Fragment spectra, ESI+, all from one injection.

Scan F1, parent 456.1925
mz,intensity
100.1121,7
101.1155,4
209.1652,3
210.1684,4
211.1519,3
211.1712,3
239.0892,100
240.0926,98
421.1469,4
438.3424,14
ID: No annotation. RT 284 s.

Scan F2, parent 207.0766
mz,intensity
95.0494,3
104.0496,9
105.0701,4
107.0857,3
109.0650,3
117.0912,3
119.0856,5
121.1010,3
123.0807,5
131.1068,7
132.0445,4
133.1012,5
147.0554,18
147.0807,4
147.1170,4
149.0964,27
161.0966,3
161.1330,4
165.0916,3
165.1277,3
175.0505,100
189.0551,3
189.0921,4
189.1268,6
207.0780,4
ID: Composition C10H11N2O3+; not identified further. May be an in-source fragment. RT 305 s.
Peaks: 207.0780 C10H11N2O3+ precursor | 175.0505 C9H7N2O2+ (loss of CH4O) | 147.0554 C8H7N2O+ (loss of C2H4O2) | 123.0807 C8H11O+ (loss of C2N2O2) | 119.0856 C9H11+ (loss of CN2O3) | 104.0496 C7H6N+ (loss of C3H5NO3)

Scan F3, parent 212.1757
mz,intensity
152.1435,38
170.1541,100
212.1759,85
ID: C11H22N3O+; most likely C11H21N3O as [M+H]+. No structure assigned. RT 326 s.
Peaks: 212.1759 C11H22N3O+ precursor | 170.1541 C10H20NO+ (loss of CH2N2) | 152.1435 C10H18N+ (loss of CH4N2O)

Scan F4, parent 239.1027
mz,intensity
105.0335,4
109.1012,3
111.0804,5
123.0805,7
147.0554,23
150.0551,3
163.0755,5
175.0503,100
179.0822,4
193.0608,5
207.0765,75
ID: Composition C11H15N2O4+; not identified further. Class: Benzene and substituted derivatives. RT 365 s.
Peaks: 207.0765 C10H11N2O3+ (loss of CH4O) | 193.0608 C9H9N2O3+ (loss of C2H6O) | 179.0822 C9H11N2O2+ (loss of C2H4O2) | 175.0503 C9H7N2O2+ (loss of C2H8O2) | 163.0755 C10H11O2+ (loss of CH4N2O2) | 147.0554 C8H7N2O+ (loss of C3H8O3) | 123.0805 C8H11O+ (loss of C3H4N2O3) | 111.0804 C7H11O+ (loss of C4H4N2O3) | 105.0335 C7H5O+ (loss of C4H10N2O3)

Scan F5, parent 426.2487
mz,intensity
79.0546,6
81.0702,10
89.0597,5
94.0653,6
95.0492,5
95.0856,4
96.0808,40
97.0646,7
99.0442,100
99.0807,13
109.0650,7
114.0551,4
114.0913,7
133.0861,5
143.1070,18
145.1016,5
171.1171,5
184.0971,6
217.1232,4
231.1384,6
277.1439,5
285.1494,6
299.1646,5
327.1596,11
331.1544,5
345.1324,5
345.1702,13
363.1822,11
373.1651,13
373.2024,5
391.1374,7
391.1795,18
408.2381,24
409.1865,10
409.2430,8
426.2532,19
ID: Composition C22H36NO7+; not identified further. RT 371 s.
Peaks: 426.2532 C22H36NO7+ precursor | 408.2381 C22H34NO6+ (loss of H2O) | 373.2024 C22H29O5+ (loss of 2 H2O + NH3) | 345.1702 C20H25O5+ (loss of C2H11NO2) | 331.1544 C19H23O5+ (loss of C3H13NO2) | 327.1596 C20H23O4+ (loss of C2H13NO3) | 299.1646 C19H23O3+ (loss of C3H13NO4) | 277.1439 C16H21O4+ (loss of C6H15NO3) | 231.1384 C15H19O2+ (loss of C7H17NO5) | 217.1232 C14H17O2+ | 184.0971 C9H14NO3+ | 171.1171 C13H15+ | 145.1016 C11H13+ | 143.1070 C8H15O2+ | 133.0861 C6H13O3+ | 114.0913 C6H12NO+ | 114.0551 C5H8NO2+ | 109.0650 C7H9O+ | 99.0807 C6H11O+ | 99.0442 C5H7O2+ | 97.0646 C6H9O+ | 96.0808 C6H10N+ | 95.0856 C7H11+ | 95.0492 C6H7O+ | 94.0653 C6H8N+ | 89.0597 C4H9O2+ | 81.0702 C6H9+ | 79.0546 C6H7+

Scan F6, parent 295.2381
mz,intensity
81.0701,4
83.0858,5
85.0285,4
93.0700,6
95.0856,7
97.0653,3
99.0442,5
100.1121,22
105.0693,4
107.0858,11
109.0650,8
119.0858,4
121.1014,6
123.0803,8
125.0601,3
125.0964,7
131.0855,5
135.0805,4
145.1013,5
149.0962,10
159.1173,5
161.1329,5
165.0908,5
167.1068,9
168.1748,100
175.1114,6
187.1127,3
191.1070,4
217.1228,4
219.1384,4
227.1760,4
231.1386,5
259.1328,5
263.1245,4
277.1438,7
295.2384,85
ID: Ion formula probably C17H31N2O2+. RT 412 s.
Peaks: 295.2384 C17H31N2O2+ precursor | 227.1760 C12H23N2O2+ (loss of C5H8) | 168.1748 C11H22N+ (loss of C6H9NO2) | 167.1068 C10H15O2+ (loss of C7H16N2) | 165.0908 C10H13O2+ (loss of C7H18N2) | 161.1329 C12H17+ (loss of C5H14N2O2) | 159.1173 C12H15+ (loss of C5H16N2O2) | 149.0962 C10H13O+ (loss of C7H18N2O) | 145.1013 C11H13+ (loss of C6H18N2O2) | 131.0855 C10H11+ (loss of C7H20N2O2) | 125.0964 C8H13O+ (loss of C9H18N2O) | 123.0803 C8H11O+ (loss of C9H20N2O) | 121.1014 C9H13+ (loss of C8H18N2O2) | 119.0858 C9H11+ (loss of C8H20N2O2) | 109.0650 C7H9O+ (loss of C10H22N2O) | 107.0858 C8H11+ (loss of C9H20N2O2) | 105.0693 C8H9+ (loss of C9H22N2O2) | 100.1121 C6H14N+ (loss of C11H17NO2) | 99.0442 C5H7O2+ (loss of C12H24N2) | 95.0856 C7H11+ | 93.0700 C7H9+ | 85.0285 C4H5O2+ | 83.0858 C6H11+ | 81.0701 C6H9+

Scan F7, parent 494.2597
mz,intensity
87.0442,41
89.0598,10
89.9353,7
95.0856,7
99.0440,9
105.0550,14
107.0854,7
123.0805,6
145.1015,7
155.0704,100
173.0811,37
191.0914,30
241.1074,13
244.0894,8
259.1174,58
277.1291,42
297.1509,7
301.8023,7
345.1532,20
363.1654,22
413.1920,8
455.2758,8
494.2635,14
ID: C22H40NO11+; most likely C22H36O11 as [M+NH4]+. No structure assigned. Class: Carboxylic acids and derivatives. RT 441 s.
Structure candidates for C22H36O11 [M+NH4]+, most likely first: 0.13 CCOC(=O)CC(C)OC(=O)CC(C)OC(=O)CC(C)OC(=O)CC(C)OC(=O)CC(C)O (in silico) | 0.87 something else
Peaks: 494.2635 C22H40NO11+ precursor | 363.1654 C16H27O9+ (loss of C6H13NO2) | 277.1291 C12H21O7+ | 259.1174 C12H19O6+ | 241.1074 C12H17O5+ | 191.0914 C8H15O5+ | 173.0811 C8H13O4+ | 155.0704 C8H11O3+ | 145.1015 C11H13+ | 123.0805 C8H11O+ | 107.0854 C8H11+ | 105.0550 C4H9O3+ | 99.0440 C5H7O2+ | 95.0856 C7H11+ | 89.0598 C4H9O2+ | 87.0442 C4H7O2+

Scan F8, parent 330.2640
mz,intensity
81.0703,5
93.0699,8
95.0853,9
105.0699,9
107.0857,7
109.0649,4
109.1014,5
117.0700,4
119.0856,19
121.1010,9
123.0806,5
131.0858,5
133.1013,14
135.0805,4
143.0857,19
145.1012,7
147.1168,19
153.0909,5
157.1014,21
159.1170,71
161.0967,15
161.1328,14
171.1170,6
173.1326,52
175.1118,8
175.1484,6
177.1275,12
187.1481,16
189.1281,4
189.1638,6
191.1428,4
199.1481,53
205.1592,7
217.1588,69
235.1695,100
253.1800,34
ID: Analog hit: 12-Hydroxy-6-epi-albrassitriol | CC1(C)CCCC2(C)C1C(O)C=C(CO)C2(O)CO | [M+NH4]+ | delta +42.0470 | +C3H6. 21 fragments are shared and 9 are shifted. Ion C18H36NO4+, neutral C18H32O4. The formula is firmer than the structure. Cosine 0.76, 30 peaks. RT 465 s.
Peaks: 235.1695 C15H23O2+ (loss of C3H13NO2) | 217.1588 C15H21O+ (loss of C3H15NO3) | 199.1481 C15H19+ (loss of C3H17NO4) | 177.1275 C12H17O+ (loss of C6H19NO3) | 175.1484 C13H19+ (loss of C5H17NO4) | 173.1326 C13H17+ (loss of C5H19NO4) | 171.1170 C13H15+ (loss of C5H21NO4) | 161.1328 C12H17+ (loss of C6H19NO4) | 161.0967 C11H13O+ (loss of C7H23NO3) | 159.1170 C12H15+ (loss of C6H21NO4) | 157.1014 C12H13+ (loss of C6H23NO4) | 147.1168 C11H15+ (loss of C7H21NO4) | 145.1012 C11H13+ (loss of C7H23NO4) | 143.0857 C11H11+ (loss of C7H25NO4) | 135.0805 C9H11O+ (loss of C9H25NO3) | 133.1013 C10H13+ (loss of C8H23NO4) | 131.0858 C10H11+ (loss of C8H25NO4) | 121.1010 C9H13+ | 119.0856 C9H11+ | 117.0700 C9H9+ | 109.1014 C8H13+ | 109.0649 C7H9O+ | 107.0857 C8H11+ | 105.0699 C8H9+ | 95.0853 C7H11+ | 93.0699 C7H9+ | 81.0703 C6H9+

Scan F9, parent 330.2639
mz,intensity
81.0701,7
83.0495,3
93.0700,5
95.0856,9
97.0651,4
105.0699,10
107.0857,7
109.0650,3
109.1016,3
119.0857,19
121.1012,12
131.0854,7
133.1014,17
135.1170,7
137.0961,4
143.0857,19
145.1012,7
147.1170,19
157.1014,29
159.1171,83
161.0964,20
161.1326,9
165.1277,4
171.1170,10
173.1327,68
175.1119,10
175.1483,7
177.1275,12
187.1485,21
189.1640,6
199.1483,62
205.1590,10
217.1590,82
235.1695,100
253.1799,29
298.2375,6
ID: Level 3: related to the [M+NH4]+ ion of 12-Hydroxy-6-epi-albrassitriol, CC1(C)CCCC2(C)C1C(O)C=C(CO)C2(O)CO, with +C3H6 (+42.0470 Da). 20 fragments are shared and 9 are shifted. That gives C18H32O4 ([M+NH4]+). The link is tentative. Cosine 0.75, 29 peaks. RT 485 s.
Peaks: 235.1695 C15H23O2+ (loss of C3H13NO2) | 217.1590 C15H21O+ (loss of C3H15NO3) | 199.1483 C15H19+ (loss of C3H17NO4) | 177.1275 C12H17O+ (loss of C6H19NO3) | 175.1483 C13H19+ (loss of C5H17NO4) | 173.1327 C13H17+ (loss of C5H19NO4) | 171.1170 C13H15+ (loss of C5H21NO4) | 161.1326 C12H17+ (loss of C6H19NO4) | 161.0964 C11H13O+ (loss of C7H23NO3) | 159.1171 C12H15+ (loss of C6H21NO4) | 157.1014 C12H13+ (loss of C6H23NO4) | 147.1170 C11H15+ (loss of C7H21NO4) | 145.1012 C11H13+ (loss of C7H23NO4) | 143.0857 C11H11+ (loss of C7H25NO4) | 135.1170 C10H15+ (loss of C8H21NO4) | 133.1014 C10H13+ (loss of C8H23NO4) | 131.0854 C10H11+ (loss of C8H25NO4) | 121.1012 C9H13+ | 119.0857 C9H11+ | 109.1016 C8H13+ | 109.0650 C7H9O+ | 107.0857 C8H11+ | 105.0699 C8H9+ | 95.0856 C7H11+ | 93.0700 C7H9+ | 81.0701 C6H9+

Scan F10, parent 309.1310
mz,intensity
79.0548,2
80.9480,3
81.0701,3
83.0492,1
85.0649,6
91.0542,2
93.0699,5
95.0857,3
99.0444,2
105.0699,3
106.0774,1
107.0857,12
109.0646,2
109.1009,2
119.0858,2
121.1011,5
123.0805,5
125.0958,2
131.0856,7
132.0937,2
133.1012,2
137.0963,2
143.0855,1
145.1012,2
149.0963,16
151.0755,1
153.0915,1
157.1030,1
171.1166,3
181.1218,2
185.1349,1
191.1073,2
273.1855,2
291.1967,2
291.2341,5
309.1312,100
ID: Composition C14H22NaO6+; not identified further. Another ion of the same compound would help confirm this. RT 528 s.
Peaks: 309.1312 C14H22NaO6+ precursor | 191.1073 C12H15O2+ (loss of C2H7NaO4) | 181.1218 C11H17O2+ (loss of C3H5NaO4) | 171.1166 C13H15+ (loss of CH7NaO6) | 153.0915 C9H13O2+ (loss of C5H9NaO4) | 151.0755 C9H11O2+ (loss of C5H11NaO4) | 149.0963 C10H13O+ (loss of C4H9NaO5) | 145.1012 C11H13+ (loss of C3H9NaO6) | 143.0855 C11H11+ (loss of C3H11NaO6) | 137.0963 C9H13O+ (loss of C5H9NaO5) | 133.1012 C10H13+ (loss of C4H9NaO6) | 132.0937 C10H12+• | 131.0856 C10H11+ (loss of C4H11NaO6) | 125.0958 C8H13O+ (loss of C6H9NaO5) | 123.0805 C8H11O+ (loss of C6H11NaO5) | 121.1011 C9H13+ (loss of C5H9NaO6) | 119.0858 C9H11+ (loss of C5H11NaO6) | 109.1009 C8H13+ | 109.0646 C7H9O+ | 107.0857 C8H11+ | 105.0699 C8H9+ | 99.0444 C5H7O2+ | 95.0857 C7H11+ | 93.0699 C7H9+ | 91.0542 C7H7+ | 85.0649 C5H9O+ | 83.0492 C5H7O+ | 81.0701 C6H9+ | 79.0548 C6H7+

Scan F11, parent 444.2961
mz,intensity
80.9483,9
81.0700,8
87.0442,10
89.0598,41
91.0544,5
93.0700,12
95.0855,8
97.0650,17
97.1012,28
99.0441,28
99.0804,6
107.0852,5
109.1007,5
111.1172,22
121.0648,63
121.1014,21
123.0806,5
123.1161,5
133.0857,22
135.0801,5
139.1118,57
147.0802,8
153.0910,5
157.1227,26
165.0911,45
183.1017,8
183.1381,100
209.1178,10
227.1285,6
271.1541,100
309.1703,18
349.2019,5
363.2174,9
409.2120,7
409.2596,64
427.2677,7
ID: C23H42NO7+; most likely C23H38O7 as [M+NH4]+. No structure assigned. RT 538 s.
Peaks: 409.2596 C23H37O6+ (loss of H2O + NH3) | 363.2174 C21H31O5+ (loss of C2H11NO2) | 349.2019 C20H29O5+ (loss of C3H13NO2) | 271.1541 C14H23O5+ (loss of C9H19NO2) | 227.1285 C12H19O4+ | 209.1178 C12H17O3+ | 183.1381 C11H19O2+ | 183.1017 C10H15O3+ | 165.0911 C10H13O2+ | 157.1227 C9H17O2+ | 153.0910 C9H13O2+ | 147.0802 C10H11O+ | 139.1118 C9H15O+ | 135.0801 C9H11O+ | 133.0857 C6H13O3+ | 123.1161 C9H15+ | 123.0806 C8H11O+ | 121.1014 C9H13+ | 121.0648 C8H9O+ | 111.1172 C8H15+ | 109.1007 C8H13+ | 107.0852 C8H11+ | 99.0804 C6H11O+ | 99.0441 C5H7O2+ | 97.1012 C7H13+ | 97.0650 C6H9O+ | 95.0855 C7H11+ | 93.0700 C7H9+ | 91.0544 C7H7+ | 89.0598 C4H9O2+ | 87.0442 C4H7O2+ | 81.0700 C6H9+

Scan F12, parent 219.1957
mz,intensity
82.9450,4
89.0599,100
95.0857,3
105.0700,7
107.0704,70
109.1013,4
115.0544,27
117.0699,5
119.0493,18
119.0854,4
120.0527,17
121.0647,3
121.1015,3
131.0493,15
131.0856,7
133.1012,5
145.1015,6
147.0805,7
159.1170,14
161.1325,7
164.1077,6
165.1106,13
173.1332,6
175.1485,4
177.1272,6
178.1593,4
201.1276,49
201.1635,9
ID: C12H27O3+; most likely C12H26O3 as [M+H]+. No structure assigned. RT 573 s.
Peaks: 107.0704 C4H11O3+ (loss of C8H16)

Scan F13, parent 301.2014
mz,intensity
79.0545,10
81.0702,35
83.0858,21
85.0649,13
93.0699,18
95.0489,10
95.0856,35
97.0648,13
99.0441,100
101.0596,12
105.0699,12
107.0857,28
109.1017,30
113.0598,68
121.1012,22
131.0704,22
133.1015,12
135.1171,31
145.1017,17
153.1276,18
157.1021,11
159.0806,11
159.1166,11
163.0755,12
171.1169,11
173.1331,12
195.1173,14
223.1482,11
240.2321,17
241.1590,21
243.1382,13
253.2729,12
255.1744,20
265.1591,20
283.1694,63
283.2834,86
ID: Composition C16H29O5+; not identified further. RT 580 s.
Peaks: 173.1331 C13H17+ (loss of C3H12O5) | 171.1169 C13H15+ (loss of C3H14O5) | 163.0755 C10H11O2+ (loss of C6H18O3) | 159.1166 C12H15+ (loss of C4H14O5) | 159.0806 C11H11O+ (loss of C5H18O4) | 157.1021 C12H13+ (loss of C4H16O5) | 153.1276 C10H17O+ (loss of C6H12O4) | 145.1017 C11H13+ (loss of C5H16O5) | 135.1171 C10H15+ (loss of C6H14O5) | 133.1015 C10H13+ (loss of C6H16O5) | 131.0704 C6H11O3+ (loss of C10H18O2) | 121.1012 C9H13+ (loss of C7H16O5) | 113.0598 C6H9O2+ (loss of C10H20O3) | 109.1017 C8H13+ (loss of C8H16O5) | 107.0857 C8H11+ (loss of C8H18O5) | 105.0699 C8H9+ (loss of C8H20O5) | 101.0596 C5H9O2+ | 99.0441 C5H7O2+ | 97.0648 C6H9O+ | 95.0856 C7H11+ | 95.0489 C6H7O+ | 93.0699 C7H9+ | 85.0649 C5H9O+ | 83.0858 C6H11+ | 81.0702 C6H9+ | 79.0545 C6H7+

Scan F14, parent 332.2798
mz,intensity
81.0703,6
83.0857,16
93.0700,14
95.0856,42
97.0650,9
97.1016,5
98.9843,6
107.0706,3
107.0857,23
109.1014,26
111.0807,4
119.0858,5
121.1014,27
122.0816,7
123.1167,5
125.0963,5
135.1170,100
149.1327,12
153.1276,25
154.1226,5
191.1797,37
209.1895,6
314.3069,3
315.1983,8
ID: C18H38NO4+; most likely C18H34O4 as [M+NH4]+. No structure assigned. RT 583 s.
Structure candidates for C18H34O4 [M+NH4]+, most likely first: 0.29 CC(C)CC(C)(C#CC(C)(CC(C)C)OCCO)OCCO | 0.71 something else
Peaks: 154.1226 C9H16NO+ (loss of C9H22O3) | 153.1276 C10H17O+ (loss of C8H21NO3) | 149.1327 C11H17+ (loss of C7H21NO4) | 135.1170 C10H15+ (loss of C8H23NO4) | 125.0963 C8H13O+ | 123.1167 C9H15+ | 121.1014 C9H13+ | 119.0858 C9H11+ | 109.1014 C8H13+ | 107.0857 C8H11+ | 97.1016 C7H13+ | 97.0650 C6H9O+ | 95.0856 C7H11+ | 93.0700 C7H9+ | 83.0857 C6H11+ | 81.0703 C6H9+

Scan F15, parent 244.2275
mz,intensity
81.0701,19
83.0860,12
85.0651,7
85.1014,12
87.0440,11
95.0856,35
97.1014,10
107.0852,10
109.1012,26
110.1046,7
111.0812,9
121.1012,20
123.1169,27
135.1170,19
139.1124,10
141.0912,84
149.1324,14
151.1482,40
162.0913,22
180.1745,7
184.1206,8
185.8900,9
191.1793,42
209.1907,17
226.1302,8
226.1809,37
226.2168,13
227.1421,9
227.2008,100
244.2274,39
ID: Composition C14H30NO2+; not identified further. RT 596 s.
Peaks: 244.2274 C14H30NO2+ precursor | 227.2008 C14H27O2+ (loss of NH3) | 226.2168 C14H28NO+ (loss of H2O) | 209.1907 C14H25O+ (loss of H2O + NH3) | 191.1793 C14H23+ (loss of 2 H2O + NH3) | 180.1745 C12H22N+ (loss of C2H8O2) | 151.1482 C11H19+ (loss of C3H11NO2) | 149.1324 C11H17+ (loss of C3H13NO2) | 123.1169 C9H15+ (loss of C5H15NO2) | 121.1012 C9H13+ (loss of C5H17NO2) | 111.0812 C7H11O+ (loss of C7H19NO) | 109.1012 C8H13+ (loss of C6H17NO2) | 107.0852 C8H11+ (loss of C6H19NO2) | 97.1014 C7H13+ (loss of C7H17NO2) | 95.0856 C7H11+ (loss of C7H19NO2) | 87.0440 C4H7O2+ (loss of C10H23N) | 85.1014 C6H13+ (loss of C8H17NO2) | 85.0651 C5H9O+ (loss of C9H21NO) | 83.0860 C6H11+ (loss of C8H19NO2) | 81.0701 C6H9+ (loss of C8H21NO2)

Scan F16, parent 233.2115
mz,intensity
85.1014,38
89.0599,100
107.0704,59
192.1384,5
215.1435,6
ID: C13H29O3+; most likely C13H28O3 as [M+H]+. No structure assigned. RT 606 s.
Structure candidates for C13H28O3 [M+H]+, most likely first: 0.27 2-(2-nonoxyethoxy)ethanol, CCCCCCCCCOCCOCCO | 0.10 2-[2-(7-methyloctoxy)ethoxy]ethanol, CC(C)CCCCCCOCCOCCO | 0.63 something else
Peaks: 107.0704 C4H11O3+ (loss of C9H18) | 85.1014 C6H13+ (loss of C7H16O3)

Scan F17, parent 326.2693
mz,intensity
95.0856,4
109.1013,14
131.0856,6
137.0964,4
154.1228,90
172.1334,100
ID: Composition C19H36NO3+; not identified further. Class: Carboxylic acids and derivatives. RT 615 s.
Peaks: 172.1334 C9H18NO2+ (loss of C10H18O) | 154.1228 C9H16NO+ (loss of C10H20O2) | 137.0964 C9H13O+ (loss of C10H23NO2) | 131.0856 C10H11+ (loss of C9H25NO3) | 109.1013 C8H13+ | 95.0856 C7H11+

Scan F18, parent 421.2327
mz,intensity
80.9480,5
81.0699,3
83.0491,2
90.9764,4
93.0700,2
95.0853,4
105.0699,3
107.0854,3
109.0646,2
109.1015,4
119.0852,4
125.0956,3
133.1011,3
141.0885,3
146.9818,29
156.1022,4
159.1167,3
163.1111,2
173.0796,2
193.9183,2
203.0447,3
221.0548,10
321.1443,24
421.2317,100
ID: C18H39O7P, seen as [M+Na]+; assigned to Tri(butoxyethyl)phosphate, CCCCOCCOP(=O)(OCCOCCCC)OCCOCCCC. Class: Organic phosphoric acids and derivatives. RT 632 s.
Structure candidates for C18H39O7P [M+Na]+, most likely first: 0.93 Tri(butoxyethyl)phosphate, CCCCOCCOP(=O)(OCCOCCCC)OCCOCCCC | 0.07 something else
Peaks: 421.2317 C18H39NaO7P+ precursor | 321.1443 C12H27NaO6P+ (loss of C6H12O) | 221.0548 C6H15NaO5P+ | 203.0447 C6H13NaO4P+ | 173.0796 C6H14NaO4+ | 163.1111 C11H15O+ | 159.1167 C12H15+ | 146.9818 C2H5NaO4P+ | 141.0885 C6H14NaO2+ | 133.1011 C10H13+ | 125.0956 C8H13O+ | 119.0852 C9H11+ | 109.1015 C8H13+ | 109.0646 C7H9O+ | 107.0854 C8H11+ | 105.0699 C8H9+ | 95.0853 C7H11+ | 93.0700 C7H9+ | 83.0491 C5H7O+ | 81.0699 C6H9+

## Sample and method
Source given for the study: environmental samples
MS platform: Q Exactive
Study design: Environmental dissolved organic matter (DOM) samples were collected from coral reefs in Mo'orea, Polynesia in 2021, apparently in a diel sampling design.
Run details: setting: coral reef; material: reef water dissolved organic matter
Data set: Moorea2021 Diel PearlJam Recharge
